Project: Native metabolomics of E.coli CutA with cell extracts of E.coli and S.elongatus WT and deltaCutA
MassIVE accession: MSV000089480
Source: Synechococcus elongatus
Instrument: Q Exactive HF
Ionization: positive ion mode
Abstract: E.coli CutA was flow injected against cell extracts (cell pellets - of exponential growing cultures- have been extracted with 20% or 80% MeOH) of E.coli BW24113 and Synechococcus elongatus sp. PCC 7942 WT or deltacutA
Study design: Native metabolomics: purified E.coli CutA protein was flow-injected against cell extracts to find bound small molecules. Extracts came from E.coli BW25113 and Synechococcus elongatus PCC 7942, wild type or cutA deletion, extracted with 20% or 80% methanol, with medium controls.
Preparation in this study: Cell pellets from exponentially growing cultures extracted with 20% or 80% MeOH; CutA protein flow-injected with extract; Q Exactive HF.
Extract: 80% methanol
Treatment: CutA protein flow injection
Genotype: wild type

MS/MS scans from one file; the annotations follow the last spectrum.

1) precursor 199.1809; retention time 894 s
MAIN PEAKS [over 15%]	74.0971 [C4H12N+]; 100.0763 [C5H10NO+ (C6H13N lost)]; 199.1813 [C11H23N2O+ precursor]
OTHER PEAKS [up to 15%]	58.9687; 72.0451 [C3H6NO+]; 83.0860 [C6H11+]
2) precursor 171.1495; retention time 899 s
MAIN PEAKS [over 15%]	72.0451 [C3H6NO+ (C6H13N lost)]; 83.0861 [C6H11+ (C3H8N2O lost)]; 89.0716 [C3H9N2O+ (C6H10 lost)]; 171.1495 [C9H19N2O+ precursor]
OTHER PEAKS [up to 15%]	55.0549 [C4H7+]; 100.1127 [C6H14N+ (C3H5NO lost)]; 119.1220
3) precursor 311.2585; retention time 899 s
MAIN PEAKS [over 15%]	55.0551 [C4H7+]; 57.0343 [C3H5O+]; 57.0707 [C4H9+]; 67.0549 [C5H7+]; 69.0706 [C5H9+]; 71.0862 [C5H11+]; 79.0547 [C6H7+]; 81.0706 [C6H9+]; 83.0862 [C6H11+]; 93.0704 [C7H9+]; 95.0861 [C7H11+]; 97.1018 [C7H13+]; 107.0861 [C8H11+]; 109.1016 [C8H13+]; 121.1017 [C9H13+]; 135.1168 [C10H15+]; 311.2586 [C19H35O3+ precursor]
OTHER PEAKS [up to 15%]	73.0289 [C3H5O2+]; 97.0652 [C6H9O+]; 111.1171 [C8H15+]; 123.1172 [C9H15+]; 222.7496
4) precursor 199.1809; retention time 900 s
MAIN PEAKS [over 15%]	74.0972 [C4H12N+]; 100.0762 [C5H10NO+ (C6H13N lost)]; 199.1814 [C11H23N2O+ precursor]
OTHER PEAKS [up to 15%]	59.0849; 72.0452 [C3H6NO+]; 83.0860 [C6H11+]
5) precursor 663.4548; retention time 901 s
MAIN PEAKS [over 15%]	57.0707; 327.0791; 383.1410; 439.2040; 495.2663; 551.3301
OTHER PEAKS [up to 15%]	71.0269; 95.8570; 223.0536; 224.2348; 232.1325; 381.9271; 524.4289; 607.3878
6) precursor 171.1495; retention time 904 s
MAIN PEAKS [over 15%]	72.0451 [C3H6NO+ (C6H13N lost)]; 83.0862 [C6H11+ (C3H8N2O lost)]; 89.0716 [C3H9N2O+ (C6H10 lost)]; 171.1494 [C9H19N2O+ precursor]
OTHER PEAKS [up to 15%]	55.0549 [C4H7+]; 70.0476; 100.1127 [C6H14N+ (C3H5NO lost)]
7) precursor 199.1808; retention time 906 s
MAIN PEAKS [over 15%]	74.0971 [C4H12N+]; 100.0763 [C5H10NO+ (C6H13N lost)]; 199.1809 [C11H23N2O+ precursor]
OTHER PEAKS [up to 15%]	72.0451 [C3H6NO+]; 83.0860 [C6H11+]
8) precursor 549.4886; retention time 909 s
MAIN PEAKS [over 15%]	55.0550 [C4H7+]; 57.0707 [C4H9+]; 67.0550 [C5H7+]; 69.0706 [C5H9+]; 71.0863 [C5H11+]; 81.0706 [C6H9+]; 83.0863 [C6H11+]; 85.1019 [C6H13+]; 93.0706 [C7H9+]; 95.0861 [C7H11+]; 97.1018 [C7H13+]; 109.1016 [C8H13+]; 121.1016 [C9H13+]; 123.1172 [C9H15+]; 135.1172 [C10H15+]; 549.4898 [C35H65O4+ precursor]
OTHER PEAKS [up to 15%]	79.0549 [C6H7+]; 107.0857 [C8H11+]; 111.1172 [C8H15+]; 137.1328 [C10H17+]; 149.1327 [C11H17+]; 239.2369
9) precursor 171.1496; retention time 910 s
MAIN PEAKS [over 15%]	55.0549 [C4H7+]; 72.0451 [C3H6NO+ (C6H13N lost)]; 83.0862 [C6H11+ (C3H8N2O lost)]; 89.0716 [C3H9N2O+ (C6H10 lost)]; 171.1495 [C9H19N2O+ precursor]
OTHER PEAKS [up to 15%]	84.0437; 100.1126 [C6H14N+ (C3H5NO lost)]; 166.8871
10) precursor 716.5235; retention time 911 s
MAIN PEAKS [over 15%]	55.0550 [C4H7+]; 67.0550 [C5H7+]; 69.0705 [C5H9+]; 81.0706 [C6H9+]; 83.0862 [C6H11+]; 95.0863 [C7H11+]; 97.1018 [C7H13+]; 107.0854 [C8H11+]; 109.1016 [C8H13+]; 121.1019 [C9H13+]; 135.1171 [C10H15+]; 575.5051 [C37H67O4+]
OTHER PEAKS [up to 15%]	57.0706 [C4H9+]; 71.0862 [C5H11+]; 79.0547 [C6H7+]; 85.0654 [C5H9O+]; 93.0702 [C7H9+]; 111.1168 [C8H15+]; 123.1171 [C9H15+]; 149.1328 [C11H17+]; 174.8245; 303.3449
11) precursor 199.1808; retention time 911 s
MAIN PEAKS [over 15%]	74.0972 [C4H12N+]; 100.0764 [C5H10NO+ (C6H13N lost)]; 199.1811 [C11H23N2O+ precursor]
OTHER PEAKS [up to 15%]	55.0549; 72.0450 [C3H6NO+]; 83.0861 [C6H11+]
12) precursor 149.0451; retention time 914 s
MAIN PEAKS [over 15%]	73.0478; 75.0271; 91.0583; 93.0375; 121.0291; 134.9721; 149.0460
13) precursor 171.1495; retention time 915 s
MAIN PEAKS [over 15%]	72.0452 [C3H6NO+ (C6H13N lost)]; 83.0862 [C6H11+ (C3H8N2O lost)]; 89.0717 [C3H9N2O+ (C6H10 lost)]; 171.1495 [C9H19N2O+ precursor]
OTHER PEAKS [up to 15%]	55.0551 [C4H7+]; 74.0976; 100.1124 [C6H14N+ (C3H5NO lost)]
14) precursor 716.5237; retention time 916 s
MAIN PEAKS [over 15%]	55.0551 [C4H7+]; 67.0550 [C5H7+]; 69.0706 [C5H9+]; 81.0705 [C6H9+]; 83.0862 [C6H11+]; 93.0706 [C7H9+]; 95.0862 [C7H11+]; 97.1017 [C7H13+]; 109.1017 [C8H13+]; 121.1016 [C9H13+]; 135.1171 [C10H15+]; 575.5044
OTHER PEAKS [up to 15%]	57.0707 [C4H9+]; 71.0860 [C5H11+]; 79.0549 [C6H7+]; 107.0860 [C8H11+]; 111.1173 [C8H15+]; 123.1170 [C9H15+]; 137.1327 [C10H17+]; 149.1327 [C11H17+]; 265.2530 [C18H33O+]; 280.2628
15) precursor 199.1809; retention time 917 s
MAIN PEAKS [over 15%]	74.0972 [C4H12N+]; 100.0764 [C5H10NO+ (C6H13N lost)]; 199.1812 [C11H23N2O+ precursor]
OTHER PEAKS [up to 15%]	59.9715; 72.0451 [C3H6NO+]; 74.9906; 83.0863 [C6H11+]
16) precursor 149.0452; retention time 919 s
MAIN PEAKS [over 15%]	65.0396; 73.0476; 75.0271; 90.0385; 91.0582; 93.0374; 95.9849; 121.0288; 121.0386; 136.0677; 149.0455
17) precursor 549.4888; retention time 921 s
MAIN PEAKS [over 15%]	55.0551 [C4H7+]; 57.0707 [C4H9+]; 67.0550 [C5H7+]; 69.0706 [C5H9+]; 71.0863 [C5H11+]; 81.0706 [C6H9+]; 83.0862 [C6H11+]; 85.1019 [C6H13+]; 93.0706 [C7H9+]; 95.0862 [C7H11+]; 97.1018 [C7H13+]; 109.1017 [C8H13+]; 121.1017 [C9H13+]; 123.1173 [C9H15+]; 135.1173 [C10H15+]; 549.4883 [C35H65O4+ precursor]
OTHER PEAKS [up to 15%]	79.0549 [C6H7+]; 107.0860 [C8H11+]; 137.1327 [C10H17+]; 149.1330 [C11H17+]; 237.2215 [C16H29O+]; 239.2371
18) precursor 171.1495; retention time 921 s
MAIN PEAKS [over 15%]	72.0452 [C3H6NO+ (C6H13N lost)]; 83.0862 [C6H11+ (C3H8N2O lost)]; 89.0716 [C3H9N2O+ (C6H10 lost)]; 171.1496 [C9H19N2O+ precursor]
OTHER PEAKS [up to 15%]	55.0549 [C4H7+]; 67.9601; 100.1128
19) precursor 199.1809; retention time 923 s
MAIN PEAKS [over 15%]	74.0972 [C4H12N+]; 100.0764 [C5H10NO+ (C6H13N lost)]; 199.1811 [C11H23N2O+ precursor]
OTHER PEAKS [up to 15%]	55.0548 [C4H7+]; 72.0451 [C3H6NO+]; 83.0863 [C6H11+]; 135.1168
20) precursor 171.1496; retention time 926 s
MAIN PEAKS [over 15%]	72.0452 [C3H6NO+ (C6H13N lost)]; 83.0863 [C6H11+ (C3H8N2O lost)]; 89.0716 [C3H9N2O+ (C6H10 lost)]; 171.1496 [C9H19N2O+ precursor]
OTHER PEAKS [up to 15%]	55.0551 [C4H7+]; 65.9572; 96.1269; 100.1123 [C6H14N+ (C3H5NO lost)]; 109.8638; 148.9777
21) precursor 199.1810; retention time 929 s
MAIN PEAKS [over 15%]	74.0972 [C4H12N+]; 100.0764 [C5H10NO+ (C6H13N lost)]; 199.1814 [C11H23N2O+ precursor]
OTHER PEAKS [up to 15%]	51.0395; 72.0452 [C3H6NO+]; 83.0861 [C6H11+]; 84.9599; 117.0534
22) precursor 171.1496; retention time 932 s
MAIN PEAKS [over 15%]	72.0451 [C3H6NO+ (C6H13N lost)]; 83.0863 [C6H11+ (C3H8N2O lost)]; 89.0716 [C3H9N2O+ (C6H10 lost)]; 171.1497 [C9H19N2O+ precursor]
OTHER PEAKS [up to 15%]	55.0552 [C4H7+]; 148.9770
23) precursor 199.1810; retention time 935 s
MAIN PEAKS [over 15%]	74.0972 [C4H12N+]; 100.0761 [C5H10NO+ (C6H13N lost)]; 199.1810 [C11H23N2O+ precursor]
OTHER PEAKS [up to 15%]	83.0862 [C6H11+]; 84.9603; 100.0691
24) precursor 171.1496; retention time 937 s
MAIN PEAKS [over 15%]	72.0451 [C3H6NO+ (C6H13N lost)]; 83.0863 [C6H11+ (C3H8N2O lost)]; 89.0716 [C3H9N2O+ (C6H10 lost)]; 148.9775; 171.1496 [C9H19N2O+ precursor]
OTHER PEAKS [up to 15%]	55.0550 [C4H7+]; 89.9409; 100.1125 [C6H14N+ (C3H5NO lost)]; 107.9509; 130.9665
25) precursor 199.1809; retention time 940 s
MAIN PEAKS [over 15%]	74.0972 [C4H12N+]; 100.0763 [C5H10NO+ (C6H13N lost)]; 199.1808 [C11H23N2O+ precursor]
OTHER PEAKS [up to 15%]	58.8987; 68.0485; 72.0451 [C3H6NO+]; 83.0861 [C6H11+]; 84.9603; 103.9751

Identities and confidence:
1 (199.1809): Ion C11H23N2O+, likely [M+H]+ of C11H22N2O; structure open. Class: Organic carbonic acids and derivatives. Estimated probability 0.96.
Possible structures for C11H22N2O [M+H]+ (probability): 3-cyclohexyl-1,1-diethylurea, CCN(CC)C(=O)NC1CCCCC1 (0.20); not listed (0.80)
2 (171.1495): Ion C9H19N2O+, likely [M+H]+ of C9H18N2O; structure open.
Possible structures for C9H18N2O [M+H]+ (probability): 3-Cyclohexyl-1,1-dimethylurea, CN(C)C(=O)NC1CCCCC1 (0.28); not listed (0.72)
3 (311.2585): Ion formula C19H35O3+; adduct and structure open. Class: Glycerolipids. Estimated probability 1.00.
4 (199.1809): Ion C11H23N2O+, likely [M+H]+ of C11H22N2O; structure open. Class: Organic carbonic acids and derivatives.
Possible structures for C11H22N2O [M+H]+ (probability): 3-cyclohexyl-1,1-diethylurea, CCN(CC)C(=O)NC1CCCCC1 (0.20); not listed (0.80)
5 (663.4548): Not annotated.
6 (171.1495): Ion C9H19N2O+, likely [M+H]+ of C9H18N2O; structure open. Estimated probability 0.90.
Possible structures for C9H18N2O [M+H]+ (probability): 3-Cyclohexyl-1,1-dimethylurea, CN(C)C(=O)NC1CCCCC1 (0.28); not listed (0.72)
7 (199.1808): Ion C11H23N2O+, likely [M+H]+ of C11H22N2O; structure open. Class: Organic carbonic acids and derivatives. Estimated probability 0.96.
Possible structures for C11H22N2O [M+H]+ (probability): 3-cyclohexyl-1,1-diethylurea, CCN(CC)C(=O)NC1CCCCC1 (0.20); not listed (0.80)
8 (549.4886): Ion C35H65O4+, likely [M+H-H2O]+ of C35H66O5; structure open. Class: Glycerolipids. Estimated probability 0.97.
9 (171.1496): Ion C9H19N2O+, likely [M+H]+ of C9H18N2O; structure open.
Possible structures for C9H18N2O [M+H]+ (probability): 3-Cyclohexyl-1,1-dimethylurea, CN(C)C(=O)NC1CCCCC1 (0.28); not listed (0.72)
10 (716.5235): [M+H]+ of PE 34:2, C39H74NO8P (rule-based lipid annotation).
11 (199.1808): Ion C11H23N2O+, likely [M+H]+ of C11H22N2O; structure open. Class: Organic carbonic acids and derivatives.
Possible structures for C11H22N2O [M+H]+ (probability): 3-cyclohexyl-1,1-diethylurea, CCN(CC)C(=O)NC1CCCCC1 (0.20); not listed (0.80)
12 (149.0451): Not annotated.
13 (171.1495): Ion C9H19N2O+, likely [M+H]+ of C9H18N2O; structure open.
Possible structures for C9H18N2O [M+H]+ (probability): 3-Cyclohexyl-1,1-dimethylurea, CN(C)C(=O)NC1CCCCC1 (0.28); not listed (0.72)
14 (716.5237): Lipid: PE 34:2 (C39H74NO8P, [M+H]+). Only the total of carbons and double bonds is known.
15 (199.1809): Ion C11H23N2O+, likely [M+H]+ of C11H22N2O; structure open. Class: Organic carbonic acids and derivatives.
Possible structures for C11H22N2O [M+H]+ (probability): 3-cyclohexyl-1,1-diethylurea, CCN(CC)C(=O)NC1CCCCC1 (0.20); not listed (0.80)
16 (149.0452): Unknown.
17 (549.4888): Ion C35H65O4+, likely [M+H-H2O]+ of C35H66O5; structure open. Class: Glycerolipids. Estimated probability 0.97.
18 (171.1495): Ion C9H19N2O+, likely [M+H]+ of C9H18N2O; structure open.
Possible structures for C9H18N2O [M+H]+ (probability): 3-Cyclohexyl-1,1-dimethylurea, CN(C)C(=O)NC1CCCCC1 (0.28); not listed (0.72)
19 (199.1809): Ion C11H23N2O+, likely [M+H]+ of C11H22N2O; structure open. Class: Organic carbonic acids and derivatives. Estimated probability 0.96.
Possible structures for C11H22N2O [M+H]+ (probability): 3-cyclohexyl-1,1-diethylurea, CCN(CC)C(=O)NC1CCCCC1 (0.20); not listed (0.80)
20 (171.1496): Ion C9H19N2O+, likely [M+H]+ of C9H18N2O; structure open. Estimated probability 0.90.
Possible structures for C9H18N2O [M+H]+ (probability): 3-Cyclohexyl-1,1-dimethylurea, CN(C)C(=O)NC1CCCCC1 (0.28); not listed (0.72)
21 (199.1810): Ion C11H23N2O+, likely [M+H]+ of C11H22N2O; structure open. Class: Organic carbonic acids and derivatives. Estimated probability 0.96.
Possible structures for C11H22N2O [M+H]+ (probability): 3-cyclohexyl-1,1-diethylurea, CCN(CC)C(=O)NC1CCCCC1 (0.20); not listed (0.80)
22 (171.1496): Ion C9H19N2O+, likely [M+H]+ of C9H18N2O; structure open.
Possible structures for C9H18N2O [M+H]+ (probability): 3-Cyclohexyl-1,1-dimethylurea, CN(C)C(=O)NC1CCCCC1 (0.28); not listed (0.72)
23 (199.1810): Ion C11H23N2O+, likely [M+H]+ of C11H22N2O; structure open. Class: Organic carbonic acids and derivatives.
Possible structures for C11H22N2O [M+H]+ (probability): 3-cyclohexyl-1,1-diethylurea, CCN(CC)C(=O)NC1CCCCC1 (0.20); not listed (0.80)
24 (171.1496): Ion C9H19N2O+, likely [M+H]+ of C9H18N2O; structure open.
Possible structures for C9H18N2O [M+H]+ (probability): 3-Cyclohexyl-1,1-dimethylurea, CN(C)C(=O)NC1CCCCC1 (0.28); not listed (0.72)
25 (199.1809): Ion C11H23N2O+, likely [M+H]+ of C11H22N2O; structure open. Class: Organic carbonic acids and derivatives. Estimated probability 0.95.
Possible structures for C11H22N2O [M+H]+ (probability): 3-cyclohexyl-1,1-diethylurea, CCN(CC)C(=O)NC1CCCCC1 (0.20); not listed (0.80)
